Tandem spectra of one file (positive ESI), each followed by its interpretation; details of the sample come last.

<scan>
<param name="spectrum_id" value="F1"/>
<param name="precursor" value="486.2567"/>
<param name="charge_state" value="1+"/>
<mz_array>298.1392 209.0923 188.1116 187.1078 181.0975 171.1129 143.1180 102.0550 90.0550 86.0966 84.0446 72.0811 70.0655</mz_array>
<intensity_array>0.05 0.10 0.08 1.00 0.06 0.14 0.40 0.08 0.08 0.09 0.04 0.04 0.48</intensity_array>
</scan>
C21H36N5O8+; most likely C21H35N5O8 as [M+H]+. No structure assigned. It comes off at 1.5 min.
Annotated peaks: m/z 70.0655 C4H8N+ | m/z 72.0811 C4H10N+ | m/z 84.0446 C4H6NO+ | m/z 86.0966 C5H12N+ | m/z 90.0550 C3H8NO2+ | m/z 102.0550 C4H8NO2+ | m/z 143.1180 C7H15N2O+ | m/z 171.1129 C8H15N2O2+ | m/z 181.0975 C9H13N2O2+ | m/z 187.1078 C8H15N2O3+ | m/z 209.0923 C10H13N2O3+ | m/z 298.1392 C13H20N3O5+ (loss of C8H16N2O3)

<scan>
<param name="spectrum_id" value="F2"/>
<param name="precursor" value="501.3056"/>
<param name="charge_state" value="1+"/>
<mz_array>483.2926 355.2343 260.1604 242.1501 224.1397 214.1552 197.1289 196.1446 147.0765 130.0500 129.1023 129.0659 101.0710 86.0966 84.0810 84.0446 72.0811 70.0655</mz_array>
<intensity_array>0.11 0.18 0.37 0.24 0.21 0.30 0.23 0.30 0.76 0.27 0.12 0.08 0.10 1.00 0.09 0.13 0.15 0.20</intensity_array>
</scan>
C22H41N6O7+; most likely C22H40N6O7 as [M+H]+. No structure assigned. Likely class: Polypeptides. It comes off at 1.9 min.
Annotated peaks: m/z 70.0655 C4H8N+ | m/z 72.0811 C4H10N+ | m/z 84.0446 C4H6NO+ | m/z 84.0810 C5H10N+ | m/z 86.0966 C5H12N+ | m/z 101.0710 C4H9N2O+ | m/z 129.0659 C5H9N2O2+ | m/z 129.1023 C6H13N2O+ | m/z 130.0500 C5H8NO3+ | m/z 147.0765 C5H11N2O3+ | m/z 196.1446 C10H18N3O+ | m/z 197.1289 C10H17N2O2+ | m/z 214.1552 C10H20N3O2+ | m/z 224.1397 C11H18N3O2+ | m/z 242.1501 C11H20N3O3+ | m/z 260.1604 C11H22N3O4+ | m/z 355.2343 C17H31N4O4+ (loss of C5H10N2O3) | m/z 483.2926 C22H39N6O6+ (loss of H2O)
Ranked candidates for C22H40N6O7 [M+H]+: CC(C)CC(NC(=O)C(N)CCC(N)=O)C(=O)NC(CC(C)C)C(=O)NC(CCC(N)=O)C(=O)O (in silico) 0.11 | CCC(C)C(NC(=O)C(N)CCC(N)=O)C(=O)NC(CC(C)C)C(=O)NC(CCC(N)=O)C(=O)O (in silico) 0.04 | none of these 0.85

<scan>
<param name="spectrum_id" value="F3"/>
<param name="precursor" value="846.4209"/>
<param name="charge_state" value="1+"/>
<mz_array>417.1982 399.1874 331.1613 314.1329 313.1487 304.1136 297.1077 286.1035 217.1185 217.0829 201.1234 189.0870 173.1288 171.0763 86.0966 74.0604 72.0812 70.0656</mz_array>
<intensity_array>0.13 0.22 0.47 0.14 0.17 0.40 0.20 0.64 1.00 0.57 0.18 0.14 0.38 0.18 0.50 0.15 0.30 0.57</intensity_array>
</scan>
C35H60N9O15+; most likely C35H59N9O15 as [M+H]+. No structure assigned. It comes off at 2.0 min.
Annotated peaks: m/z 70.0656 C4H8N+ | m/z 72.0812 C4H10N+ | m/z 74.0604 C3H8NO+ | m/z 86.0966 C5H12N+ | m/z 171.0763 C7H11N2O3+ | m/z 173.1288 C8H17N2O2+ | m/z 189.0870 C7H13N2O4+ | m/z 201.1234 C9H17N2O3+ | m/z 297.1077 C13H17N2O6+

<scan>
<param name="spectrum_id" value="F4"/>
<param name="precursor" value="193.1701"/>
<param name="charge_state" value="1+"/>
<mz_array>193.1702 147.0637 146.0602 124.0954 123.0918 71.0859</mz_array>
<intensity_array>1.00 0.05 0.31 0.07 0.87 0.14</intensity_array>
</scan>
Composition C12H21N2+; not identified further. It comes off at 2.0 min.
Annotated peaks: m/z 71.0859 C5H11+ (loss of C7H10N2) | m/z 123.0918 C7H11N2+ (loss of C5H10) | m/z 193.1702 precursor

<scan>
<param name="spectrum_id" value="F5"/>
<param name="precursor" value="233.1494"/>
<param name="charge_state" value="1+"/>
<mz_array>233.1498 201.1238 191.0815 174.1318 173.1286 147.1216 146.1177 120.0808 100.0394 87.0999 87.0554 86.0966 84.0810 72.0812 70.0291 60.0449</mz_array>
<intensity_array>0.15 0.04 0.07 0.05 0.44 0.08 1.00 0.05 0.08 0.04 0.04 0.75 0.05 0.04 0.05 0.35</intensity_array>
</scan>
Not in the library, but it fragments like Ser-Ile (CCC(C)C(NC(=O)C(N)CO)C(=O)O) offset by +14.0157 = +CH2. That gives C10H20N2O4 ([M+H]+). Most simply one more CH2 (methylated form or homolog), position undetermined. The scaffold is a hypothesis. It comes off at 1.7 min.
Annotated peaks: m/z 60.0449 C2H6NO+ (loss of C8H15NO3) | m/z 72.0812 C4H10N+ (loss of C6H11NO4) | m/z 84.0810 C5H10N+ (loss of C5H11NO4) | m/z 86.0966 C5H12N+ (loss of C5H9NO4) | m/z 87.0554 C3H7N2O+ (loss of C7H14O3) | m/z 146.1177 C7H16NO2+ (loss of C3H5NO2) | m/z 173.1286 C8H17N2O2+ (loss of C2H4O2) | m/z 201.1238 C9H17N2O3+ (loss of CH4O) | m/z 233.1498 precursor

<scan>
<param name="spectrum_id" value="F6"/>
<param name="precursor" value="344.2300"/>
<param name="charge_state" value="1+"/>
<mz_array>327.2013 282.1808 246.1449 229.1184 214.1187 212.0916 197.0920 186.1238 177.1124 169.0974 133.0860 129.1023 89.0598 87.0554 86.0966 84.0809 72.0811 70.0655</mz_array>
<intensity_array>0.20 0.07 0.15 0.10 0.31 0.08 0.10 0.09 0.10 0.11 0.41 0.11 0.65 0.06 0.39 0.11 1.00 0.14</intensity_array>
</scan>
Composition C14H34NO8+; not identified further. Likely class: Organooxygen compounds. It comes off at 1.9 min.
Annotated peaks: m/z 89.0598 C4H9O2+ | m/z 133.0860 C6H13O3+ | m/z 177.1124 C8H17O4+ (loss of C6H17NO4) | m/z 327.2013 C14H31O8+ (loss of NH3)

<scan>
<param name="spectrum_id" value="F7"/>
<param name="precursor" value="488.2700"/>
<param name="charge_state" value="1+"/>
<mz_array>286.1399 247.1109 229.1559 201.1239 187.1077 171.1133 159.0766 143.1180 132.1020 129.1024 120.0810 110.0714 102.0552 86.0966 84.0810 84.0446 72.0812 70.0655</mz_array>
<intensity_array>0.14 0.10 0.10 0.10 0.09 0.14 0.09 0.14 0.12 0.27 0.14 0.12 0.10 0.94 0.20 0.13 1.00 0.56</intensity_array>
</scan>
C21H38N5O8+; most likely C21H37N5O8 as [M+H]+. No structure assigned. It comes off at 2.1 min.
Annotated peaks: m/z 70.0655 C4H8N+ | m/z 72.0812 C4H10N+ | m/z 84.0446 C4H6NO+ | m/z 84.0810 C5H10N+ | m/z 86.0966 C5H12N+ | m/z 102.0552 C4H8NO2+ | m/z 110.0714 C5H8N3+ | m/z 120.0810 C8H10N+ | m/z 129.1024 C6H13N2O+ | m/z 132.1020 C6H14NO2+ | m/z 143.1180 C7H15N2O+ | m/z 159.0766 C6H11N2O3+ | m/z 171.1133 C8H15N2O2+ | m/z 187.1077 C8H15N2O3+ | m/z 201.1239 C9H17N2O3+ | m/z 229.1559 C11H21N2O3+ | m/z 247.1109 C18H15O+ | m/z 286.1399 C12H20N3O5+

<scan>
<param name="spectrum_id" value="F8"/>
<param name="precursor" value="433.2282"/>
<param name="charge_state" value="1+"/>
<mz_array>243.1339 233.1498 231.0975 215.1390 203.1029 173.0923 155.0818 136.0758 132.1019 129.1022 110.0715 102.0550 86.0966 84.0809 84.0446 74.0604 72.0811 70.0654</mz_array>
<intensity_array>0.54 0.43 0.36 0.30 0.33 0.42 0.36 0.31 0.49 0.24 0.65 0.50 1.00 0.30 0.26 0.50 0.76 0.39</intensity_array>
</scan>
C18H33N4O8+; most likely C18H32N4O8 as [M+H]+. No structure assigned. It comes off at 1.5 min.
Annotated peaks: m/z 70.0654 C4H8N+ | m/z 72.0811 C4H10N+ | m/z 74.0604 C3H8NO+ | m/z 84.0446 C4H6NO+ | m/z 84.0809 C5H10N+ | m/z 86.0966 C5H12N+ | m/z 102.0550 C4H8NO2+ | m/z 110.0715 C5H8N3+ | m/z 129.1022 C6H13N2O+ | m/z 132.1019 C6H14NO2+ | m/z 136.0758 C8H10NO+ | m/z 155.0818 C7H11N2O2+ | m/z 173.0923 C7H13N2O3+ | m/z 203.1029 C8H15N2O4+ | m/z 215.1390 C10H19N2O3+ | m/z 231.0975 C9H15N2O5+ | m/z 233.1498 C10H21N2O4+ | m/z 243.1339 C11H19N2O4+ (loss of C7H14N2O4)

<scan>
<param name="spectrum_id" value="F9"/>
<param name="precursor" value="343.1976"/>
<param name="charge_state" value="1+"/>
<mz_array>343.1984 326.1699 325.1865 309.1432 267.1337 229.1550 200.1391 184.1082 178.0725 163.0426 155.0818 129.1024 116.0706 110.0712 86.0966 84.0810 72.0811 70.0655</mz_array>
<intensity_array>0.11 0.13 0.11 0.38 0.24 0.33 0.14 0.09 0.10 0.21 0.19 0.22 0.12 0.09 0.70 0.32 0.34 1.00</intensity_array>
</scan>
C15H27N4O5+; most likely C15H26N4O5 as [M+H]+. No structure assigned. It comes off at 1.4 min.
Annotated peaks: m/z 70.0655 C4H8N+ | m/z 72.0811 C4H10N+ | m/z 84.0810 C5H10N+ | m/z 86.0966 C5H12N+ | m/z 110.0712 C5H8N3+ | m/z 116.0706 C5H10NO2+ | m/z 129.1024 C6H13N2O+ | m/z 155.0818 C7H11N2O2+ (loss of C8H16N2O3) | m/z 184.1082 C8H14N3O2+ (loss of C7H13NO3) | m/z 200.1391 C9H18N3O2+ (loss of C6H9NO3) | m/z 229.1550 C11H21N2O3+ (loss of C4H6N2O2) | m/z 267.1337 C13H19N2O4+ (loss of C2H8N2O) | m/z 325.1865 C15H25N4O4+ (loss of H2O) | m/z 326.1699 C15H24N3O5+ (loss of NH3) | m/z 343.1984 precursor

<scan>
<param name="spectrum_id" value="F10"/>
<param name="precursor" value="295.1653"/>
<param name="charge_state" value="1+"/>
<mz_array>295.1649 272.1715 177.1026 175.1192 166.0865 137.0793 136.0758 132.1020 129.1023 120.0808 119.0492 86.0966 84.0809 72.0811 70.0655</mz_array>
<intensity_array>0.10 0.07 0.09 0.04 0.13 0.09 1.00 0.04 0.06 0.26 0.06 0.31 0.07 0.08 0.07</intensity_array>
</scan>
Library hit: H-Tyr-Leu-OH; C15H22N2O4; [M+H]+; c1(O)ccc(CC(N)C(=O)NC(CC(C)C)C(=O)O)cc1. No standard was run, so an isomer is possible. Compound class: Carboxylic acids and derivatives. It comes off at 1.5 min.
Annotated peaks: m/z 70.0655 C4H8N+ | m/z 72.0811 C4H10N+ | m/z 84.0809 C5H10N+ | m/z 86.0966 C5H12N+ | m/z 119.0492 C8H7O+ (loss of C7H16N2O3) | m/z 120.0808 C8H10N+ (loss of C7H13NO4) | m/z 129.1023 C6H13N2O+ (loss of C9H10O3) | m/z 132.1020 C6H14NO2+ (loss of C9H9NO2) | m/z 136.0758 C8H10NO+ (loss of C7H13NO3) | m/z 166.0865 C9H12NO2+ (loss of C6H11NO2) | m/z 177.1026 C10H13N2O+ (loss of C5H10O3) | m/z 295.1649 precursor

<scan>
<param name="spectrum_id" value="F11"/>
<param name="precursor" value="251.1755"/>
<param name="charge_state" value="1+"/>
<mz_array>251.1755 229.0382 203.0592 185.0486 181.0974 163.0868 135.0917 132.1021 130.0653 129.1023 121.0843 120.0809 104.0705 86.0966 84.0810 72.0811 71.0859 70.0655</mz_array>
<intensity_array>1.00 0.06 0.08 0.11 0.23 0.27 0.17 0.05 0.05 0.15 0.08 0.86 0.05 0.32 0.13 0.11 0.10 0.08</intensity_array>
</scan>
Composition C14H23N2O2+; not identified further. Likely class: Carboxylic acids and derivatives. It comes off at 1.9 min.
Annotated peaks: m/z 70.0655 C4H8N+ (loss of C10H15NO2) | m/z 71.0859 C5H11+ (loss of C9H12N2O2) | m/z 72.0811 C4H10N+ (loss of C10H13NO2) | m/z 84.0810 C5H10N+ (loss of C9H13NO2) | m/z 86.0966 C5H12N+ (loss of C9H11NO2) | m/z 104.0705 C4H10NO2+ (loss of C10H13N) | m/z 120.0809 C8H10N+ (loss of C6H13NO2) | m/z 129.1023 C6H13N2O+ (loss of C8H10O) | m/z 130.0653 C9H8N+ (loss of C5H15NO2) | m/z 132.1021 C6H14NO2+ (loss of C8H9N) | m/z 135.0917 C8H11N2+ (loss of C6H12O2) | m/z 163.0868 C9H11N2O+ (loss of C5H12O) | m/z 181.0974 C9H13N2O2+ (loss of C5H10) | m/z 251.1755 precursor

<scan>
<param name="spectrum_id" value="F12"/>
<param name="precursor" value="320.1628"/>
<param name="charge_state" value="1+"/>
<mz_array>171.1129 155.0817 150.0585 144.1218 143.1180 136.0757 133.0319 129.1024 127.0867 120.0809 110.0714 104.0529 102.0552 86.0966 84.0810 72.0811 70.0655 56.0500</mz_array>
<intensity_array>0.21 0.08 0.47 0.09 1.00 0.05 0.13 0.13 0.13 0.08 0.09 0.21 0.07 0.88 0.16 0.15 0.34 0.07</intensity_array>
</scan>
C13H26N3O4S+; most likely C13H25N3O4S as [M+H]+. No structure assigned. It comes off at 1.9 min.
Annotated peaks: m/z 56.0500 C3H6N+ | m/z 70.0655 C4H8N+ | m/z 72.0811 C4H10N+ | m/z 84.0810 C5H10N+ | m/z 86.0966 C5H12N+ | m/z 102.0552 C4H8NO2+ | m/z 104.0529 C4H10NS+ | m/z 110.0714 C5H8N3+ | m/z 120.0809 C8H10N+ | m/z 127.0867 C6H11N2O+ (loss of C7H15NO3S) | m/z 129.1024 C6H13N2O+ (loss of C7H13NO3S) | m/z 133.0319 C5H9O2S+ (loss of C8H17N3O2) | m/z 136.0757 C8H10NO+ (loss of C5H16N2O3S) | m/z 143.1180 C7H15N2O+ (loss of C6H11NO3S) | m/z 150.0585 C5H12NO2S+ (loss of C8H14N2O2) | m/z 155.0817 C7H11N2O2+ (loss of C6H15NO2S) | m/z 171.1129 C8H15N2O2+ (loss of C5H11NO2S)
Ranked candidates for C13H25N3O4S [M+H]+: Gly-Ile-Met, CCC(C)C(NC(=O)CN)C(=O)NC(CCSC)C(=O)O 0.18 | none of these 0.82

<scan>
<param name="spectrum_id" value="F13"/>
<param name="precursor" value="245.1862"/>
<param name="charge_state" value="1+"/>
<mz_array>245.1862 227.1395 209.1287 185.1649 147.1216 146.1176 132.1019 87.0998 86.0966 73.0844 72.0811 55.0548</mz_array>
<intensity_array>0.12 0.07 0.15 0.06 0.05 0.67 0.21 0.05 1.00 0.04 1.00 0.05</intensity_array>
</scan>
C12H25N2O3+; most likely C12H24N2O3 as [M+H]+. No structure assigned. Likely class: Carboxylic acids and derivatives. It comes off at 2.2 min.
Annotated peaks: m/z 55.0548 C4H7+ (loss of C8H18N2O3) | m/z 72.0811 C4H10N+ (loss of C8H15NO3) | m/z 86.0966 C5H12N+ (loss of C7H13NO3) | m/z 132.1019 C6H14NO2+ (loss of C6H11NO) | m/z 146.1176 C7H16NO2+ (loss of C5H9NO) | m/z 185.1649 C10H21N2O+ (loss of C2H4O2) | m/z 245.1862 precursor

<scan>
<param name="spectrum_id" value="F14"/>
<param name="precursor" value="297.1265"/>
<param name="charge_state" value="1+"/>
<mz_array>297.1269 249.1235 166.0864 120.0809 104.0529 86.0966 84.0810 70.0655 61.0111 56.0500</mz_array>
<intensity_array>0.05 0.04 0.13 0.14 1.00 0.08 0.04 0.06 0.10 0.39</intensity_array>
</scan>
Putatively H-Met-Phe-OH (C14H20N2O3S, [M+H]+): CSCCC(N)C(=O)NC(Cc1ccccc1)C(=O)O. Compound class: Organic acids and derivatives > Carboxylic acids and derivatives. It comes off at 2.1 min.
Annotated peaks: m/z 56.0500 C3H6N+ | m/z 61.0111 C2H5S+ | m/z 70.0655 C4H8N+ | m/z 84.0810 C5H10N+ | m/z 86.0966 C5H12N+ | m/z 104.0529 C4H10NS+ (loss of C10H11NO3) | m/z 120.0809 C8H10N+ phenylalanine immonium | m/z 166.0864 C9H12NO2+ (loss of C5H9NOS) | m/z 249.1235 C13H17N2O3+ (loss of CH4S) | m/z 297.1269 precursor

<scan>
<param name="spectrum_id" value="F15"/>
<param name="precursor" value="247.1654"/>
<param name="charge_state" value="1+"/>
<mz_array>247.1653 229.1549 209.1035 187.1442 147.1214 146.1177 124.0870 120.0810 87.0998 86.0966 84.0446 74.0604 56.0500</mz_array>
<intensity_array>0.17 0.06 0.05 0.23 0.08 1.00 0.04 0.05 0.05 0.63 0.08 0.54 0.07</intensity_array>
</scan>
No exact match. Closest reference: Thr-Ile, CCC(C)C(NC(=O)C(N)C(C)O)C(=O)O ([M+H]+ 233.1496), shifted by +14.0157 (+CH2). Ion C11H23N2O4+, neutral C11H22N2O4. Most simply one more CH2 (methylated form or homolog), position undetermined. The link is tentative. It comes off at 1.9 min.
Annotated peaks: m/z 56.0500 C3H6N+ (loss of C8H17NO4) | m/z 74.0604 C3H8NO+ (loss of C8H15NO3) | m/z 84.0446 C4H6NO+ (loss of C7H17NO3) | m/z 86.0966 C5H12N+ (loss of C6H11NO4) | m/z 120.0810 C8H10N+ (loss of C3H13NO4) | m/z 146.1177 C7H16NO2+ (loss of C4H7NO2) | m/z 187.1442 C9H19N2O2+ (loss of C2H4O2) | m/z 229.1549 C11H21N2O3+ (loss of H2O) | m/z 247.1653 precursor

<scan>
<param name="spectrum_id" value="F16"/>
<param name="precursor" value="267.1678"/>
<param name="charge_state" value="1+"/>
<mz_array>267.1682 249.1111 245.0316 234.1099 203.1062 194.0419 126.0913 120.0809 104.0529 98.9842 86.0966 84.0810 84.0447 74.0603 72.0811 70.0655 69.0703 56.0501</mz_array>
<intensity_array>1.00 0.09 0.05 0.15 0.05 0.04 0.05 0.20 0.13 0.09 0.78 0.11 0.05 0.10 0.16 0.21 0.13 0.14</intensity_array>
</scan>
C12H24N2NaO3+; most likely C12H24N2O3 as [M+Na]+. No structure assigned. Likely class: Carboxylic acids and derivatives. Another ion of the same compound would help confirm this. It comes off at 2.3 min.
Annotated peaks: m/z 56.0501 C3H6N+ | m/z 69.0703 C5H9+ (loss of C7H15N2NaO3) | m/z 70.0655 C4H8N+ (loss of C8H16NNaO3) | m/z 72.0811 C4H10N+ (loss of C8H14NNaO3) | m/z 74.0603 C3H8NO+ (loss of C9H16NNaO2) | m/z 84.0447 C4H6NO+ (loss of C8H18NNaO2) | m/z 84.0810 C5H10N+ (loss of C7H14NNaO3) | m/z 86.0966 C5H12N+ (loss of C7H12NNaO3) | m/z 120.0809 C8H10N+ (loss of C4H14NNaO3) | m/z 126.0913 C7H12NO+ (loss of C5H12NNaO2) | m/z 267.1682 precursor

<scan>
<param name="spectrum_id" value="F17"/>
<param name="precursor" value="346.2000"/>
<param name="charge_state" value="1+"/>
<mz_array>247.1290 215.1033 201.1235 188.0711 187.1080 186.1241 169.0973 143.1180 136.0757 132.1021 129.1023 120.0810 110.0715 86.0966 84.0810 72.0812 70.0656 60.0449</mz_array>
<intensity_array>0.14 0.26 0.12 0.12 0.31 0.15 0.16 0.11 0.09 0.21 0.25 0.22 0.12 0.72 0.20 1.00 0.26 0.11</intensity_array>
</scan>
C15H28N3O6+; most likely C15H27N3O6 as [M+H]+. No structure assigned. Likely class: Polypeptides. It comes off at 1.9 min.
Annotated peaks: m/z 60.0449 C2H6NO+ | m/z 70.0656 C4H8N+ | m/z 72.0812 C4H10N+ | m/z 84.0810 C5H10N+ | m/z 86.0966 C5H12N+ | m/z 110.0715 C5H8N3+ | m/z 120.0810 C8H10N+ | m/z 129.1023 C6H13N2O+ | m/z 132.1021 C6H14NO2+ | m/z 136.0757 C8H10NO+ | m/z 143.1180 C7H15N2O+ | m/z 169.0973 C8H13N2O2+ (loss of C7H15NO4) | m/z 186.1241 C8H16N3O2+ (loss of C7H12O4) | m/z 187.1080 C8H15N2O3+ (loss of C7H13NO3) | m/z 188.0711 C11H10NO2+ (loss of C4H18N2O4) | m/z 201.1235 C9H17N2O3+ (loss of C6H11NO3) | m/z 215.1033 C9H15N2O4+ (loss of C6H13NO2) | m/z 247.1290 C10H19N2O5+ (loss of C5H9NO)
Ranked candidates for C15H27N3O6 [M+H]+: Val-Asp-Ile, CCC(C)C(NC(=O)C(CC(=O)O)NC(=O)C(N)C(C)C)C(=O)O 0.09 | Val-Asp-Leu, CC(C)CC(NC(=O)C(CC(=O)O)NC(=O)C(N)C(C)C)C(=O)O 0.07 | none of these 0.84

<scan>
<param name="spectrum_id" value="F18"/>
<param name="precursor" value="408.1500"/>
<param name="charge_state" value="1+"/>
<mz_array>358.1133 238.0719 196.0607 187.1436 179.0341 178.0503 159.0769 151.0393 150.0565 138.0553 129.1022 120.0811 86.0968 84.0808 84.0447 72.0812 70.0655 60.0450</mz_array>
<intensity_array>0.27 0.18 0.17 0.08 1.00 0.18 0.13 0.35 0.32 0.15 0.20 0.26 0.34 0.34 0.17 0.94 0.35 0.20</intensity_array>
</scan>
C16H26NO11+; most likely C16H25NO11 as [M+H]+. No structure assigned. Likely class: Organooxygen compounds. It comes off at 1.3 min.
Annotated peaks: m/z 60.0450 C2H6NO+ | m/z 70.0655 C4H8N+ | m/z 72.0812 C4H10N+ | m/z 84.0447 C4H6NO+ | m/z 84.0808 C5H10N+ | m/z 86.0968 C5H12N+ | m/z 120.0811 C8H10N+ | m/z 138.0553 C7H8NO2+ | m/z 151.0393 C8H7O3+ | m/z 178.0503 C9H8NO3+ | m/z 179.0341 C9H7O4+ | m/z 196.0607 C9H10NO4+ | m/z 358.1133 C15H20NO9+ (loss of CH6O2)
Ranked candidates for C16H25NO11 [M+H]+: COC1(C(=O)O)CC(O)C(NC(C)=O)C(C(OC(C)=O)C(O)COC(C)=O)O1 (in silico) 0.06 | COC1(C(=O)O)CC(OC(C)=O)C(NC(C)=O)C(C(O)C(O)COC(C)=O)O1 0.03 | COC(COC(C)=O)C(OC(C)=O)C1OC(O)(C(=O)O)CC(O)C1NC(C)=O (in silico) 0.03 | none of these 0.88

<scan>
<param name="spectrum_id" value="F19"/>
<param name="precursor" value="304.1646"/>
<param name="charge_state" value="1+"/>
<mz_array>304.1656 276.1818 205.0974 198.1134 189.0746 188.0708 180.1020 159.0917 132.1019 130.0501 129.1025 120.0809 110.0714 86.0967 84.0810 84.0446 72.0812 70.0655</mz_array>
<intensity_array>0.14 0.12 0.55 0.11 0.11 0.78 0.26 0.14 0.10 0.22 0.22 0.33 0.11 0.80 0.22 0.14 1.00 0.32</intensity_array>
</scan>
Level 3: C16H21N3O3 | [M+H]+ | Val-trp or isomer | CC(C)C(N)C(=O)NC(Cc1c[nH]c2ccccc12)C(=O)O. (Organic acids and derivatives / Carboxylic acids and derivatives). It comes off at 2.0 min.
Annotated peaks: m/z 70.0655 C4H8N+ | m/z 72.0812 C4H10N+ | m/z 84.0446 C4H6NO+ | m/z 84.0810 C5H10N+ | m/z 86.0967 C5H12N+ | m/z 110.0714 C5H8N3+ (loss of C11H14O3) | m/z 120.0809 C8H10N+ (loss of C8H12N2O3) | m/z 129.1025 C6H13N2O+ (loss of C10H9NO2) | m/z 159.0917 C10H11N2+ (loss of C6H11NO3) | m/z 180.1020 C10H14NO2+ (loss of C6H8N2O) | m/z 188.0708 C11H10NO2+ (loss of C5H12N2O) | m/z 205.0974 C11H13N2O2+ (loss of C5H9NO) | m/z 304.1656 precursor

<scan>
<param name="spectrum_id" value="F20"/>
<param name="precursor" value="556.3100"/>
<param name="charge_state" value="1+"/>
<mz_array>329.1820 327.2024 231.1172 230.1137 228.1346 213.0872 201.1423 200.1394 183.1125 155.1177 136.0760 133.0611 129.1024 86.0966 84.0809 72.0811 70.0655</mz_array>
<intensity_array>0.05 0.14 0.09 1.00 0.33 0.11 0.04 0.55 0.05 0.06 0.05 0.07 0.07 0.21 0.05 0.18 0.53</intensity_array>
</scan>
C24H42N7O8+; most likely C24H41N7O8 as [M+H]+. No structure assigned. It comes off at 1.9 min.
Annotated peaks: m/z 70.0655 C4H8N+ | m/z 72.0811 C4H10N+ | m/z 84.0809 C5H10N+ | m/z 86.0966 C5H12N+ | m/z 129.1024 C6H13N2O+ | m/z 133.0611 C4H9N2O3+ | m/z 136.0760 C8H10NO+ | m/z 155.1177 C8H15N2O+ | m/z 183.1125 C9H15N2O2+ | m/z 200.1394 C9H18N3O2+ | m/z 228.1346 C10H18N3O3+ | m/z 329.1820 C14H25N4O5+
Ranked candidates for C24H41N7O8 [M+H]+: CCC(C)C(NC(=O)C(N)CC(N)=O)C(=O)NC(C(=O)N1CCCC1C(=O)NC(CC(N)=O)C(=O)O)C(C)C (in silico) 0.12 | CC(C)CC(NC(=O)C(N)CC(N)=O)C(=O)NC(C(=O)N1CCCC1C(=O)NC(CC(N)=O)C(=O)O)C(C)C (in silico) 0.03 | none of these 0.85

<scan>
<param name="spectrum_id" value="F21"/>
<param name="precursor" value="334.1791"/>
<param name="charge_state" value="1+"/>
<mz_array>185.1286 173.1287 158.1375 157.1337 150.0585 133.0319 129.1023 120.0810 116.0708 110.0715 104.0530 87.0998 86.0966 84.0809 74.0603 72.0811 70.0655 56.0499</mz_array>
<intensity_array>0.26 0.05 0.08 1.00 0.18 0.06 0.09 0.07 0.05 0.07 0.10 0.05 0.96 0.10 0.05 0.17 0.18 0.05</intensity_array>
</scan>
C14H28N3O4S+; most likely C14H27N3O4S as [M+H]+. No structure assigned. It comes off at 1.8 min.
Annotated peaks: m/z 56.0499 C3H6N+ | m/z 70.0655 C4H8N+ | m/z 72.0811 C4H10N+ | m/z 74.0603 C3H8NO+ | m/z 84.0809 C5H10N+ | m/z 86.0966 C5H12N+ | m/z 104.0530 C4H10NS+ | m/z 110.0715 C5H8N3+ | m/z 116.0708 C5H10NO2+ | m/z 120.0810 C8H10N+ | m/z 129.1023 C6H13N2O+ | m/z 133.0319 C5H9O2S+ | m/z 150.0585 C5H12NO2S+ (loss of C9H16N2O2) | m/z 157.1337 C8H17N2O+ (loss of C6H11NO3S) | m/z 173.1287 C8H17N2O2+ (loss of C6H11NO2S) | m/z 185.1286 C9H17N2O2+ (loss of C5H11NO2S)
Ranked candidates for C14H27N3O4S [M+H]+: Ala-Ile-Met, CCC(C)C(NC(=O)C(C)N)C(=O)NC(CCSC)C(=O)O 0.30 | Ala-Leu-Met, CSCCC(NC(=O)C(CC(C)C)NC(=O)C(C)N)C(=O)O 0.08 | none of these 0.62

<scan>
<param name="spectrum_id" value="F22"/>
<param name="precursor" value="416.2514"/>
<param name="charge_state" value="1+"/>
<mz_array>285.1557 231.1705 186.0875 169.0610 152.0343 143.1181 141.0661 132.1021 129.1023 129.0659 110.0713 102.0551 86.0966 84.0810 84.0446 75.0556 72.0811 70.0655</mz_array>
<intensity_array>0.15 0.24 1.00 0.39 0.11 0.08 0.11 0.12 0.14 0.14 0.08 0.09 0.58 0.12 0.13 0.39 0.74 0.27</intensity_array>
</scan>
C18H34N5O6+; most likely C18H33N5O6 as [M+H]+. No structure assigned. It comes off at 1.8 min.
Annotated peaks: m/z 70.0655 C4H8N+ | m/z 72.0811 C4H10N+ | m/z 75.0556 C2H7N2O+ | m/z 84.0446 C4H6NO+ | m/z 84.0810 C5H10N+ | m/z 86.0966 C5H12N+ | m/z 102.0551 C4H8NO2+ | m/z 110.0713 C5H8N3+ | m/z 129.0659 C5H9N2O2+ | m/z 129.1023 C6H13N2O+ | m/z 132.1021 C6H14NO2+ | m/z 141.0661 C6H9N2O2+ | m/z 143.1181 C7H15N2O+ | m/z 152.0343 C7H6NO3+ | m/z 169.0610 C7H9N2O3+ | m/z 186.0875 C7H12N3O3+ | m/z 231.1705 C11H23N2O3+ (loss of C7H11N3O3) | m/z 285.1557 C12H21N4O4+ (loss of C6H13NO2)

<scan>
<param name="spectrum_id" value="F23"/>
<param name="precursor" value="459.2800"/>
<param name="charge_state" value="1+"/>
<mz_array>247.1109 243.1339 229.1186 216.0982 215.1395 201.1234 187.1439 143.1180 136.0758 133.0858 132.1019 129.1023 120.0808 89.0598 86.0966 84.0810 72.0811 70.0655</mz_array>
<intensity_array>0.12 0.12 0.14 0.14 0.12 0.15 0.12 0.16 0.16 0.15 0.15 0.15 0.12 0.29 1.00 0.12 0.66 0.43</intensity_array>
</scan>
C21H39N4O7+; most likely C21H38N4O7 as [M+H]+. No structure assigned. It comes off at 2.3 min.
Annotated peaks: m/z 70.0655 C4H8N+ | m/z 72.0811 C4H10N+ | m/z 84.0810 C5H10N+ | m/z 86.0966 C5H12N+ | m/z 89.0598 C4H9O2+ | m/z 120.0808 C8H10N+ | m/z 129.1023 C6H13N2O+ | m/z 132.1019 C6H14NO2+ | m/z 133.0858 C6H13O3+ | m/z 136.0758 C8H10NO+ | m/z 143.1180 C7H15N2O+ | m/z 187.1439 C9H19N2O2+ | m/z 201.1234 C9H17N2O3+ | m/z 215.1395 C10H19N2O3+ | m/z 216.0982 C8H14N3O4+ | m/z 229.1186 C10H17N2O4+ | m/z 243.1339 C11H19N2O4+ | m/z 247.1109 C18H15O+

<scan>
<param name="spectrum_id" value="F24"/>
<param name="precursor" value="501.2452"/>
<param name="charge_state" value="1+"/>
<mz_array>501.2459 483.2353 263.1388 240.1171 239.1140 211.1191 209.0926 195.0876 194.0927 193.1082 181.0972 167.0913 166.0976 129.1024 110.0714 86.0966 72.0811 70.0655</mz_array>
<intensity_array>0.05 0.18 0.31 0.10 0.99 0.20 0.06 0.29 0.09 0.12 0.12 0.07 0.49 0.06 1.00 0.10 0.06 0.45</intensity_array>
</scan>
C24H33N6O6+; most likely C24H32N6O6 as [M+H]+. No structure assigned. Likely class: Polypeptides. It comes off at 1.7 min.
Annotated peaks: m/z 70.0655 C4H8N+ | m/z 72.0811 C4H10N+ | m/z 86.0966 C5H12N+ | m/z 110.0714 C5H8N3+ | m/z 129.1024 C6H13N2O+ | m/z 166.0976 C8H12N3O+ | m/z 167.0913 C6H15O5+ | m/z 181.0972 C9H13N2O2+ | m/z 194.0927 C9H12N3O2+ | m/z 209.0926 C10H13N2O3+ | m/z 239.1140 C10H15N4O3+ | m/z 263.1388 C14H19N2O3+ | m/z 483.2353 C24H31N6O5+ (loss of H2O) | m/z 501.2459 precursor
Ranked candidates for C24H32N6O6 [M+H]+: CC(O)C(NC(=O)C(N)Cc1cnc[nH]1)C(=O)N1CCCC1C(=O)NC(Cc1ccccc1)C(=O)O (in silico) 0.21 | none of these 0.79

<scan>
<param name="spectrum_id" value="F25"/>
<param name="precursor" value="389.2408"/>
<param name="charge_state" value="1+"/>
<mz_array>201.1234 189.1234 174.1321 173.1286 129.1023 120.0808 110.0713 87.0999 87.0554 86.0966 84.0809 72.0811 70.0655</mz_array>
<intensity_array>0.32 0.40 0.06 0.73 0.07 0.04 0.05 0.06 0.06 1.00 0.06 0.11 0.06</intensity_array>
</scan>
C17H33N4O6+; most likely C17H32N4O6 as [M+H]+. No structure assigned. Likely class: Polypeptides. It comes off at 2.1 min.
Annotated peaks: m/z 70.0655 C4H8N+ | m/z 72.0811 C4H10N+ | m/z 84.0809 C5H10N+ | m/z 86.0966 C5H12N+ | m/z 87.0554 C3H7N2O+ | m/z 110.0713 C5H8N3+ | m/z 120.0808 C8H10N+ | m/z 129.1023 C6H13N2O+ | m/z 173.1286 C8H17N2O2+ | m/z 189.1234 C8H17N2O3+ | m/z 201.1234 C9H17N2O3+ (loss of C8H16N2O3)
Ranked candidates for C17H32N4O6 [M+H]+: CC(C)CC(NC(=O)C(N)CO)C(=O)NC(CC(C)C)C(=O)NCC(=O)O (in silico) 0.12 | CCC(C)C(NC(=O)C(N)CO)C(=O)NC(CC(C)C)C(=O)NCC(=O)O (in silico) 0.03 | none of these 0.85

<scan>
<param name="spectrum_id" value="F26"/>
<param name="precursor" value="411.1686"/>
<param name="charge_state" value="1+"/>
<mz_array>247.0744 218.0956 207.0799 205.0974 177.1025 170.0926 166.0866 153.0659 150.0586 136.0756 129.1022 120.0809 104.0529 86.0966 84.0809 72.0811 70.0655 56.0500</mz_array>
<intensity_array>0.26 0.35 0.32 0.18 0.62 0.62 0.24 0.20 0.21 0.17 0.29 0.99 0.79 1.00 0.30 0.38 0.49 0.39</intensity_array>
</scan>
C18H27N4O5S+; most likely C18H26N4O5S as [M+H]+. No structure assigned. Likely class: Polypeptides. It comes off at 2.2 min.
Annotated peaks: m/z 56.0500 C3H6N+ | m/z 70.0655 C4H8N+ | m/z 72.0811 C4H10N+ | m/z 84.0809 C5H10N+ | m/z 86.0966 C5H12N+ | m/z 104.0529 C4H10NS+ | m/z 120.0809 C8H10N+ | m/z 129.1022 C6H13N2O+ | m/z 136.0756 C8H10NO+ | m/z 150.0586 C5H12NO2S+ | m/z 153.0659 C7H9N2O2+ | m/z 166.0866 C9H12NO2+ | m/z 170.0926 C7H12N3O2+ | m/z 177.1025 C10H13N2O+ | m/z 205.0974 C11H13N2O2+

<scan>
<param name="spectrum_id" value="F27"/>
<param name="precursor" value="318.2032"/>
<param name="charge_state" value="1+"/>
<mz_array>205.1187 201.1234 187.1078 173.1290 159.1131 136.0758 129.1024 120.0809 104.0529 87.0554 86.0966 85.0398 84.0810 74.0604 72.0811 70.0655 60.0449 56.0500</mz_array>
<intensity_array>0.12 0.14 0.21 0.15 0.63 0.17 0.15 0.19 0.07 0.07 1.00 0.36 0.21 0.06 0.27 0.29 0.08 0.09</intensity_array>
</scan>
C14H28N3O5+; most likely C14H27N3O5 as [M+H]+. No structure assigned. Likely class: Carboxylic acids and derivatives. It comes off at 1.9 min.
Annotated peaks: m/z 56.0500 C3H6N+ | m/z 60.0449 C2H6NO+ | m/z 70.0655 C4H8N+ | m/z 72.0811 C4H10N+ | m/z 74.0604 C3H8NO+ | m/z 84.0810 C5H10N+ | m/z 85.0398 C3H5N2O+ | m/z 86.0966 C5H12N+ | m/z 87.0554 C3H7N2O+ | m/z 120.0809 C8H10N+ (loss of C6H18N2O5) | m/z 129.1024 C6H13N2O+ (loss of C8H15NO4) | m/z 136.0758 C8H10NO+ (loss of C6H18N2O4) | m/z 159.1131 C7H15N2O2+ (loss of C7H13NO3) | m/z 173.1290 C8H17N2O2+ (loss of C6H11NO3) | m/z 187.1078 C8H15N2O3+ (loss of C6H13NO2) | m/z 201.1234 C9H17N2O3+ (loss of C5H11NO2) | m/z 205.1187 C8H17N2O4+ (loss of C6H11NO)

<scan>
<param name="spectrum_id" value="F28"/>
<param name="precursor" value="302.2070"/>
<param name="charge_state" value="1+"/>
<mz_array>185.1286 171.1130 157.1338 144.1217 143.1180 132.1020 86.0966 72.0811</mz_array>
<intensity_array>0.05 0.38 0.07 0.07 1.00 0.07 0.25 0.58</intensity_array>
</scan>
C14H28N3O4+; most likely C14H27N3O4 as [M+H]+. No structure assigned. It comes off at 1.8 min.
Annotated peaks: m/z 72.0811 C4H10N+ | m/z 86.0966 C5H12N+ | m/z 132.1020 C6H14NO2+ (loss of C8H14N2O2) | m/z 143.1180 C7H15N2O+ (loss of C7H13NO3) | m/z 157.1338 C8H17N2O+ (loss of C6H11NO3) | m/z 171.1130 C8H15N2O2+ (loss of C6H13NO2) | m/z 185.1286 C9H17N2O2+ (loss of C5H11NO2)
Ranked candidates for C14H27N3O4 [M+H]+: Ala-Val-Ile, CCC(C)C(NC(=O)C(NC(=O)C(C)N)C(C)C)C(=O)O 0.18 | Ala-Val-Leu, CC(C)CC(NC(=O)C(NC(=O)C(C)N)C(C)C)C(=O)O 0.12 | none of these 0.70

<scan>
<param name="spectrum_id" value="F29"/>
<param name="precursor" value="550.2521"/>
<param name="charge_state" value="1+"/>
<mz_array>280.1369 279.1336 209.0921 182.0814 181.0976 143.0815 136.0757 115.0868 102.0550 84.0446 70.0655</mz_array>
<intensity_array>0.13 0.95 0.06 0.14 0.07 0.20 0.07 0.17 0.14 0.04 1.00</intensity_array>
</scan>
Composition C25H36N5O9+; not identified further. It comes off at 1.5 min.
Annotated peaks: m/z 70.0655 C4H8N+ | m/z 84.0446 C4H6NO+ | m/z 102.0550 C4H8NO2+ | m/z 115.0868 C5H11N2O+ | m/z 136.0757 C8H10NO+ | m/z 143.0815 C6H11N2O2+ | m/z 181.0976 C9H13N2O2+ | m/z 182.0814 C9H12NO3+ | m/z 209.0921 C10H13N2O3+ | m/z 279.1336 C14H19N2O4+

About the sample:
Source: Rattus norvegicus
Instrument: Q Exactive
Material: feces
Data set: ONR RatStudy
Accession: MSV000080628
